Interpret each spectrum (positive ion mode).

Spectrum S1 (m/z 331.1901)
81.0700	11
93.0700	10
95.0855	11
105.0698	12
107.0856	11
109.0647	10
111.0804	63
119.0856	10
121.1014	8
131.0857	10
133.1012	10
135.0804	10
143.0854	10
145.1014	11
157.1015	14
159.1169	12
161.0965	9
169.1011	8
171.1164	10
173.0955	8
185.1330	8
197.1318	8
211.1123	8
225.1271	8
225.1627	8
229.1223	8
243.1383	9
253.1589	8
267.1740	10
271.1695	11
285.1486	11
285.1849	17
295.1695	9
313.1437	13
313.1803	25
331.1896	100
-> The ion is C20H27O4+. RT = 7.9 min.
Annotated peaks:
  331.1896 = C20H27O4+ precursor
  313.1803 = C20H25O3+ loss of H2O
  295.1695 = C20H23O2+ loss of 2 H2O
  285.1849 = C19H25O2+ loss of CH2O2
  285.1486 = C18H21O3+ loss of C2H6O
  271.1695 = C18H23O2+ loss of C2H4O2
  267.1740 = C19H23O+ loss of CH2O2 + H2O
  253.1589 = C18H21O+ loss of C2H6O3
  243.1383 = C16H19O2+ loss of C4H8O2
  229.1223 = C15H17O2+
  225.1271 = C16H17O+
  211.1123 = C15H15O+
  197.1318 = C15H17+
  185.1330 = C14H17+
  173.0955 = C12H13O+
  171.1164 = C13H15+
  169.1011 = C13H13+
  161.0965 = C11H13O+
  159.1169 = C12H15+
  157.1015 = C12H13+
  143.0854 = C11H11+
  135.0804 = C9H11O+
  131.0857 = C10H11+
  119.0856 = C9H11+
  111.0804 = C7H11O+
  109.0647 = C7H9O+
  107.0856 = C8H11+
  105.0698 = C8H9+
  95.0855 = C7H11+
  93.0700 = C7H9+
  81.0700 = C6H9+

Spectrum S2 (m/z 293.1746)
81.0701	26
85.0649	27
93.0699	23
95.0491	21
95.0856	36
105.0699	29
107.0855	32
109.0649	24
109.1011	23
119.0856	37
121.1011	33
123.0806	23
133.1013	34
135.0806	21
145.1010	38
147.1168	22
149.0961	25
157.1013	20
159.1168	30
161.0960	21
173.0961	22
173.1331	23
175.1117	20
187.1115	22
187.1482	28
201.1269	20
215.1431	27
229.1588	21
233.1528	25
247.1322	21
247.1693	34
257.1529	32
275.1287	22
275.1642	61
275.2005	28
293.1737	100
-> The ion is C17H25O4+. RT = 7.9 min.
Annotated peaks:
  293.1737 = C17H25O4+ precursor
  275.1642 = C17H23O3+ loss of H2O
  257.1529 = C17H21O2+ loss of 2 H2O
  247.1693 = C16H23O2+ loss of CH2O2
  247.1322 = C15H19O3+ loss of C2H6O
  233.1528 = C15H21O2+ loss of C2H4O2
  229.1588 = C16H21O+ loss of CH2O2 + H2O
  215.1431 = C15H19O+ loss of C2H6O3
  201.1269 = C14H17O+ loss of C3H8O3
  187.1482 = C14H19+
  187.1115 = C13H15O+
  175.1117 = C12H15O+
  173.1331 = C13H17+
  173.0961 = C12H13O+
  161.0960 = C11H13O+
  159.1168 = C12H15+
  157.1013 = C12H13+
  149.0961 = C10H13O+
  147.1168 = C11H15+
  135.0806 = C9H11O+
  123.0806 = C8H11O+
  119.0856 = C9H11+
  109.1011 = C8H13+
  109.0649 = C7H9O+
  107.0855 = C8H11+
  105.0699 = C8H9+
  95.0856 = C7H11+
  95.0491 = C6H7O+
  93.0699 = C7H9+
  85.0649 = C5H9O+
  81.0701 = C6H9+

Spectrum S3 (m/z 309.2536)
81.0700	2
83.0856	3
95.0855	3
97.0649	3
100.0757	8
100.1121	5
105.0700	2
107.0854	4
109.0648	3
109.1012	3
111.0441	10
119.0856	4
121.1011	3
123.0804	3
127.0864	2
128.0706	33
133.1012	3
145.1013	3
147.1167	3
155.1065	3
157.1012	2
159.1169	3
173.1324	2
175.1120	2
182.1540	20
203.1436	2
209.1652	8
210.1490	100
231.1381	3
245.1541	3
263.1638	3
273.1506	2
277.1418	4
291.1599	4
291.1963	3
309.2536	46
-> Ion C18H33N2O2+, likely [M+H]+ of C18H32N2O2; structure open. RT = 7.9 min.
Candidates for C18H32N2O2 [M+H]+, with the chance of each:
  N,N'-dicyclohexylhexanediamide, O=C(CCCCC(=O)NC1CCCCC1)NC1CCCCC1: 48%
  N,N'-bis[(E)-hex-1-enyl]hexanediamide, CCCCC=CNC(=O)CCCCC(=O)NC=CCCCC: 3%
  other: 49%
Annotated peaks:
  309.2536 = C18H33N2O2+ precursor
  210.1490 = C12H20NO2+ loss of C6H13N
  209.1652 = C12H21N2O+
  182.1540 = C11H20NO+
  128.0706 = C6H10NO2+
  111.0441 = C6H7O2+
  107.0854 = C8H11+
  100.1121 = C6H14N+
  100.0757 = C5H10NO+

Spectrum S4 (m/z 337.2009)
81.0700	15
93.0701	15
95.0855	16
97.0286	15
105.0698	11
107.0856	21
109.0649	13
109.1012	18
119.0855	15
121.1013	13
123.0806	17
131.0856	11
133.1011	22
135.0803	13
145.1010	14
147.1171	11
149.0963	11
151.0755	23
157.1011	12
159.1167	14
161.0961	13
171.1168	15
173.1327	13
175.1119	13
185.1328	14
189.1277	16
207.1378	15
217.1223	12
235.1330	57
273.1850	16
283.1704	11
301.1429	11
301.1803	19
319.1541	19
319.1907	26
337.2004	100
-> The ion is C19H29O5+. RT = 7.9 min.
Annotated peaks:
  337.2004 = C19H29O5+ precursor
  319.1907 = C19H27O4+ loss of H2O
  301.1803 = C19H25O3+ loss of 2 H2O
  273.1850 = C18H25O2+ loss of CH2O2 + H2O
  235.1330 = C14H19O3+
  217.1223 = C14H17O2+
  207.1378 = C13H19O2+
  189.1277 = C13H17O+
  185.1328 = C14H17+
  175.1119 = C12H15O+
  173.1327 = C13H17+
  171.1168 = C13H15+
  161.0961 = C11H13O+
  159.1167 = C12H15+
  157.1011 = C12H13+
  151.0755 = C9H11O2+
  149.0963 = C10H13O+
  147.1171 = C11H15+
  135.0803 = C9H11O+
  131.0856 = C10H11+
  123.0806 = C8H11O+
  119.0855 = C9H11+
  109.1012 = C8H13+
  109.0649 = C7H9O+
  107.0856 = C8H11+
  105.0698 = C8H9+
  97.0286 = C5H5O2+
  95.0855 = C7H11+
  93.0701 = C7H9+
  81.0700 = C6H9+

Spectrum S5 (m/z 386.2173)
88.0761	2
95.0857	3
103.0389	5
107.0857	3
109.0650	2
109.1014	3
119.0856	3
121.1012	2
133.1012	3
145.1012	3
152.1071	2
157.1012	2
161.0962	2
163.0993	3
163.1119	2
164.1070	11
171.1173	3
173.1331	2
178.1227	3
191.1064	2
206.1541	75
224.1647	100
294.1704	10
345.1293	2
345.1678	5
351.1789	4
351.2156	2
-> Ion C19H32NO7+, likely [M+H]+ of C19H31NO7; structure open. RT = 8.0 min.
Annotated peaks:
  294.1704 = C16H24NO4+ loss of C3H8O3
  224.1647 = C13H22NO2+
  206.1541 = C13H20NO+
  164.1070 = C10H14NO+
  103.0389 = C4H7O3+

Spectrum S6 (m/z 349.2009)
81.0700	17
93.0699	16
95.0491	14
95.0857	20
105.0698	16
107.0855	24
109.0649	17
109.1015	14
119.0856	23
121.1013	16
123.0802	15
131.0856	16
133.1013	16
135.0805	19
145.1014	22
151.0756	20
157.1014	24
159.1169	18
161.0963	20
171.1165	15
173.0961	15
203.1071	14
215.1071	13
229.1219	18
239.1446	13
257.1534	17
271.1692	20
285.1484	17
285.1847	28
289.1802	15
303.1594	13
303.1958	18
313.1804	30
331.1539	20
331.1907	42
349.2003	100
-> The ion is C20H29O5+. RT = 8.0 min.
Annotated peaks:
  349.2003 = C20H29O5+ precursor
  331.1907 = C20H27O4+ loss of H2O
  313.1804 = C20H25O3+ loss of 2 H2O
  303.1958 = C19H27O3+ loss of CH2O2
  303.1594 = C18H23O4+ loss of C2H6O
  289.1802 = C18H25O3+ loss of C2H4O2
  285.1847 = C19H25O2+ loss of CH2O2 + H2O
  285.1484 = C18H21O3+ loss of C2H8O2
  271.1692 = C18H23O2+ loss of C2H6O3
  257.1534 = C17H21O2+ loss of C3H8O3
  229.1219 = C15H17O2+
  215.1071 = C14H15O2+
  203.1071 = C13H15O2+
  173.0961 = C12H13O+
  171.1165 = C13H15+
  161.0963 = C11H13O+
  159.1169 = C12H15+
  157.1014 = C12H13+
  151.0756 = C9H11O2+
  135.0805 = C9H11O+
  131.0856 = C10H11+
  123.0802 = C8H11O+
  119.0856 = C9H11+
  109.1015 = C8H13+
  109.0649 = C7H9O+
  107.0855 = C8H11+
  105.0698 = C8H9+
  95.0857 = C7H11+
  95.0491 = C6H7O+
  93.0699 = C7H9+
  81.0700 = C6H9+

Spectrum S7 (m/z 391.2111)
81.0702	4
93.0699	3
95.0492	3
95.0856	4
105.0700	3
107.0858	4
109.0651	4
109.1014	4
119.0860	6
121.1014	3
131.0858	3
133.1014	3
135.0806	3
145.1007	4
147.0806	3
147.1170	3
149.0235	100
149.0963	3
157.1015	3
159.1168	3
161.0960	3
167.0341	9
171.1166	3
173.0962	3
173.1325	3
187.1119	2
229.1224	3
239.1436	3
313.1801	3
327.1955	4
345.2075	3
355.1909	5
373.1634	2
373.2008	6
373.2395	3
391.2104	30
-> The ion is C22H31O6+. RT = 8.0 min.
Annotated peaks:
  391.2104 = C22H31O6+ precursor
  373.2008 = C22H29O5+ loss of H2O
  355.1909 = C22H27O4+ loss of 2 H2O
  167.0341 = C8H7O4+
  149.0235 = C8H5O3+
  119.0860 = C9H11+

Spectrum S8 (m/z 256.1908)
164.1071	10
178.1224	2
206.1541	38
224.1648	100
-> Ion C14H26NO3+, likely [M+H]+ of C14H25NO3; structure open. RT = 8.0 min.
Annotated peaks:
  224.1648 = C13H22NO2+ loss of CH4O
  206.1541 = C13H20NO+ loss of CH6O2

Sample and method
Source given for the study: environmental samples
Mass spectrometer: Q Exactive
Extract: solid phase extraction (PPL), methanol
Method: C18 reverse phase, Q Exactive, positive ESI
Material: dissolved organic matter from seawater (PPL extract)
Dataset: Lab ETNP 2017 and 2018
